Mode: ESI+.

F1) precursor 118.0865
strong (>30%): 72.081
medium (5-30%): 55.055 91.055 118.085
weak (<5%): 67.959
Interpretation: The ion is C5H12NO2+. Elutes at 4.9 min.
Annotated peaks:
  118.085 precursor
  72.081 C4H10N+ loss of CH2O2
  55.055 C4H7+ loss of CH5NO2

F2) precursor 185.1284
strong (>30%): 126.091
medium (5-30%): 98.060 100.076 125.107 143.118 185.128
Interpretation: The ion is C9H17N2O2+. Elutes at 4.8 min.
Annotated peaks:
  185.128 precursor
  143.118 C7H15N2O+ loss of C2H2O
  126.091 C7H12NO+ loss of C2H5NO
  125.107 C7H13N2+ loss of C2H4O2
  100.076 C5H10NO+ loss of C4H7NO
  98.060 C5H8NO+ loss of C4H9NO

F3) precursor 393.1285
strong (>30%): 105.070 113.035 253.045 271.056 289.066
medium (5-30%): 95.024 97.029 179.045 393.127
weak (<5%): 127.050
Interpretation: C18H21N2O8+; most likely C18H20N2O8 as [M+H]+. No structure assigned. Elutes at 5.1 min.
Annotated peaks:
  393.127 precursor
  127.050 C5H7N2O2+
  113.035 C4H5N2O2+
  105.070 C8H9+
  95.024 C4H3N2O+
Ranked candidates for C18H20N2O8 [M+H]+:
  CC(c1ccccc1)n1cncc1C(=O)OC1OC(C(=O)O)C(O)C(O)C1O (in silico) (0.15)
  none of these (0.85)

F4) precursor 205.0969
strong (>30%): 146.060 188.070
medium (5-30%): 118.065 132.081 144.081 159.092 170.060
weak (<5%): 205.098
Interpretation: The ion is C11H13N2O2+. Elutes at 5.1 min.
Annotated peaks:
  205.098 precursor
  188.070 C11H10NO2+ loss of NH3
  170.060 C11H8NO+ loss of H2O + NH3
  159.092 C10H11N2+ loss of CH2O2
  146.060 C9H8NO+ loss of C2H5NO
  144.081 C10H10N+ loss of CH3NO2
  132.081 C9H10N+ loss of C2H3NO2
  118.065 C8H8N+ loss of C3H5NO2

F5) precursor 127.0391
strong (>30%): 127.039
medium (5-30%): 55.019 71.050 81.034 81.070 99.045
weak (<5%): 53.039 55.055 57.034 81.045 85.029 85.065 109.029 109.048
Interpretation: The ion is C6H7O3+. Class: Pyrans. Elutes at 4.8 min.
Annotated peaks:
  127.039 precursor
  109.029 C6H5O2+ loss of H2O
  99.045 C5H7O2+ loss of CO
  85.029 C4H5O2+ loss of C2H2O
  81.034 C5H5O+ loss of CH2O2
  71.050 C4H7O+ loss of C2O2
  57.034 C3H5O+ loss of C3H2O2
  55.055 C4H7+ loss of C2O3
  55.019 C3H3O+ loss of C3H4O2
  53.039 C4H5+ loss of C2H2O3

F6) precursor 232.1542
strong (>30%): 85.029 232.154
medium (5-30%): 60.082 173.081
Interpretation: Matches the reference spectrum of CAR 4:0: C11H22NO4, ion [M]+. Elutes at 4.9 min.
Annotated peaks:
  232.154 precursor
  173.081 C8H13O4+ loss of C3H9N
  85.029 C4H5O2+ loss of C7H17NO2
  60.082 C3H10N+ loss of C8H12O4

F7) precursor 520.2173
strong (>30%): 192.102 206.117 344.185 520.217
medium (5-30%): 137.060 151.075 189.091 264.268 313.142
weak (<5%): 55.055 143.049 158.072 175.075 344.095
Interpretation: C26H34NO10+; most likely C26H33NO10 as [M+H]+. No structure assigned. Elutes at 5.0 min.
Annotated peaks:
  520.217 precursor
  344.185 C17H28O7+•
  206.117 C12H16NO2+
  192.102 C11H14NO2+
  189.091 C12H13O2+
  175.075 C11H11O2+
  151.075 C9H11O2+
  143.049 C10H7O+
  137.060 C8H9O2+
  55.055 C4H7+

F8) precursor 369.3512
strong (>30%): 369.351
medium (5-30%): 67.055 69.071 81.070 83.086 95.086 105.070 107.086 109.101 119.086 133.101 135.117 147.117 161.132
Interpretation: The ion is C27H45+. Elutes at 4.9 min.
Annotated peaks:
  369.351 precursor
  161.132 C12H17+
  147.117 C11H15+
  135.117 C10H15+
  133.101 C10H13+
  119.086 C9H11+
  109.101 C8H13+
  107.086 C8H11+
  105.070 C8H9+
  95.086 C7H11+
  83.086 C6H11+
  81.070 C6H9+
  69.071 C5H9+
  67.055 C5H7+
Ranked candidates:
  Cholestan-3-One, CC(C)CCCC(C)C1CCC2C3CCC4CC(=O)CCC4(C)C3CCC12C as [M+H-H2O]+ (0.18)
  5-beta-cholestan-3-beta,6-beta-diol, CC(C)CCCC(C)C1CCC2C3CC(O)C4CC(O)CCC4(C)C3CCC12C as [M+H-2H2O]+ (0.07)
  5beta-cholestane-3alpha,7alpha-diol, CC(C)CCCC(C)C1CCC2C3C(O)CC4CC(O)CCC4(C)C3CCC12C as [M+H-2H2O]+ (0.06)
  5alpha-Hydroxycholesterol, CC(C)CCCC(C)C1CCC2C3CCC4(O)CC(O)CCC4(C)C3CCC12C as [M+H-2H2O]+ (0.06)
  CC(C)CCCC(C)C1CCC2C3CCC4CC(O)CC(O)C4(C)C3CCC12C as [M+H-2H2O]+ (0.05)
  none of these (0.58)

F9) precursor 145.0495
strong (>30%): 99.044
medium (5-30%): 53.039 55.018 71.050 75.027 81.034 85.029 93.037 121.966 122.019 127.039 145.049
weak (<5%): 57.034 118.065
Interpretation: The ion is C6H9O4+. Elutes at 5.0 min.
Annotated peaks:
  145.049 precursor
  127.039 C6H7O3+ loss of H2O
  99.044 C5H7O2+ loss of CH2O2
  85.029 C4H5O2+ loss of C2H4O2
  81.034 C5H5O+ loss of CH2O2 + H2O
  71.050 C4H7O+ loss of C2H2O3
  57.034 C3H5O+ loss of C3H4O3
  55.018 C3H3O+ loss of C3H6O3
  53.039 C4H5+ loss of C2H4O4

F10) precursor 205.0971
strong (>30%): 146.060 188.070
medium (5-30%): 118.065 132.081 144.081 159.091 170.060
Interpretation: The ion is C11H13N2O2+. Elutes at 5.0 min.
Annotated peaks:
  188.070 C11H10NO2+ loss of NH3
  170.060 C11H8NO+ loss of H2O + NH3
  146.060 C9H8NO+ loss of C2H5NO
  144.081 C10H10N+ loss of CH3NO2
  132.081 C9H10N+ loss of C2H3NO2
  118.065 C8H8N+ loss of C3H5NO2

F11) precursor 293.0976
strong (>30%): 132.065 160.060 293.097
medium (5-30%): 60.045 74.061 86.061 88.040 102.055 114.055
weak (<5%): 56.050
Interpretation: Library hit: EDTA; C10H16N2O8; [M+H]+; OC(=O)CN(CCN(CC(=O)O)CC(=O)O)CC(=O)O. Elutes at 4.9 min.
Annotated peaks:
  293.097 precursor
  160.060 C6H10NO4+ (*CCN(CC(=O)O)CC(=O)O)
  132.065 C5H10NO3+ loss of C5H7NO5
  114.055 C5H8NO2+ loss of C5H9NO6
  102.055 C4H8NO2+ loss of C6H9NO6
  88.040 C3H6NO2+
  86.061 C4H8NO+
  74.061 C3H8NO+
  60.045 C2H6NO+
  56.050 C3H6N+

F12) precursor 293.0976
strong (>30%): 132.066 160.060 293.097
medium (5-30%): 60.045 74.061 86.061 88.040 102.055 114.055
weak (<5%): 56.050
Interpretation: Level 2: EDTA | C10H16N2O8 | [M+H]+ | O=C(O)CN(CCN(CC(=O)O)CC(=O)O)CC(=O)O Isomers are not excluded. Elutes at 4.8 min.
Annotated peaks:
  293.097 precursor
  160.060 C6H10NO4+ (*CCN(CC(=O)O)CC(=O)O)
  132.066 C5H10NO3+ loss of C5H7NO5
  114.055 C5H8NO2+ loss of C5H9NO6
  102.055 C4H8NO2+ loss of C6H9NO6
  88.040 C3H6NO2+
  86.061 C4H8NO+
  74.061 C3H8NO+
  60.045 C2H6NO+
  56.050 C3H6N+

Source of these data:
Species: Homo sapiens
Study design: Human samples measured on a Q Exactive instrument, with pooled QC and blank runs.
Method: Q Exactive
Title: data grenoble-08-06-2020-blabla
Repository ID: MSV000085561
